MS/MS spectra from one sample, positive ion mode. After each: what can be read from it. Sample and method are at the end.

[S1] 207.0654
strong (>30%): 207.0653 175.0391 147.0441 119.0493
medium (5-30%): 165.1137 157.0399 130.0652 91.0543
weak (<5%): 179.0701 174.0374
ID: Ion formula C11H11O4+; adduct and structure open. Class: Cinnamic acids and derivatives. Estimated probability 1.00. Retention time: 369 s. Energy setting: 30.
Peaks:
- 91.0543 = C7H7+
- 119.0493 = C8H7O+ (C3H4O3 lost)
- 147.0441 = C9H7O2+ (C2H4O2 lost)
- 175.0391 = C10H7O3+ (CH4O lost)
- 179.0701 = C10H11O3+ (CO lost)
- 207.0653 = C11H11O4+ (precursor)

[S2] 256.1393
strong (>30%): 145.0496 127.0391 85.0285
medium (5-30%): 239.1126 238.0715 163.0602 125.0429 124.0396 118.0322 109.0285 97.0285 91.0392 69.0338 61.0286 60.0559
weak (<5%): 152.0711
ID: Ion C9H22NO7+, likely [M+NH4]+ of C9H18O7; structure open. Class: Organooxygen compounds. Estimated probability 0.99. Retention time: 369 s. Energy setting: 30.
Peaks:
- 61.0286 = C2H5O2+
- 69.0338 = C4H5O+
- 85.0285 = C4H5O2+
- 91.0392 = C3H7O3+
- 97.0285 = C5H5O2+
- 109.0285 = C6H5O2+
- 127.0391 = C6H7O3+
- 145.0496 = C6H9O4+
- 152.0711 = C8H10NO2+
- 163.0602 = C6H11O5+ (C3H11NO2 lost)
- 239.1126 = C9H19O7+ (NH3 lost)
Structure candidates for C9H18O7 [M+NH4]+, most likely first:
- 2-Hydroxypropyl beta-D-glucopyranoside, CC(O)COC1OC(CO)C(O)C(O)C1O: 0.16
- not listed: 0.84

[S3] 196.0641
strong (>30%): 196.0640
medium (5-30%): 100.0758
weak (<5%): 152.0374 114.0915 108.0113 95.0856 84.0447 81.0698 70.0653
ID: C6H13NO4S, [M+H]+: MES or an isomer (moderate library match). O=S(=O)(O)CCN1CCOCC1. Compound class: Oxazinanes. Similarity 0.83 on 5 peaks. Retention time: 370 s. Energy setting: 30.
Peaks:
- 70.0653 = C4H8N+
- 100.0758 = C5H10NO+ (CH4O3S lost)
- 108.0113 = C2H6NO2S+ (C4H8O2 lost)
- 114.0915 = C6H12NO+ (H2O3S lost)
- 152.0374 = C4H10NO3S+ (C2H4O lost)
- 196.0640 = C6H14NO4S+ (precursor)

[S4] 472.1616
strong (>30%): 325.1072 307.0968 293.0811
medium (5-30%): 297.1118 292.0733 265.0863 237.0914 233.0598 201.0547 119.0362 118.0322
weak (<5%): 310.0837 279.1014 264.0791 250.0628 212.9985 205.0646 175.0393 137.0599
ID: Ion formula C24H26NO9+; adduct and structure open. Estimated probability 0.99. Retention time: 371 s. Energy setting: 30.
Peaks:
- 137.0599 = C8H9O2+
- 201.0547 = C12H9O3+
- 233.0598 = C16H9O2+
- 237.0914 = C16H13O2+
- 265.0863 = C17H13O3+
- 292.0733 = C18H12O4+•
- 293.0811 = C18H13O4+
- 297.1118 = C18H17O4+
- 307.0968 = C19H15O4+
- 325.1072 = C19H17O5+

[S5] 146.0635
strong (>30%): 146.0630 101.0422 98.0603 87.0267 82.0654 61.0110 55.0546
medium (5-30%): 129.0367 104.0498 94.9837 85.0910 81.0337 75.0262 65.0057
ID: Ion formula C6H12NOS+; adduct and structure open. Class: Sulfoxides. Estimated probability 1.00. Retention time: 371 s. Energy setting: 30.
Peaks:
- 55.0546 = C4H7+ (C2H5NOS lost)
- 61.0110 = C2H5S+ (C4H7NO lost)
- 65.0057 = CH5OS+ (C5H7N lost)
- 75.0262 = C3H7S+ (C3H5NO lost)
- 81.0337 = C5H5O+ (CH7NS lost)
- 82.0654 = C5H8N+ (CH4OS lost)
- 87.0267 = C4H7S+ (C2H5NO lost)
- 98.0603 = C5H8NO+ (CH4S lost)
- 101.0422 = C5H9S+ (CH3NO lost)
- 129.0367 = C6H9OS+ (NH3 lost)
- 146.0630 = C6H12NOS+ (precursor)

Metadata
Source: Arabidopsis thaliana
MS platform: Thermo Q Exactive HF hybrid Orbitrap
Material: plant tissue
Method: HILIC amide, positive mode
Project: Arabidopsis Nit1 knockout metabolomics
Accession: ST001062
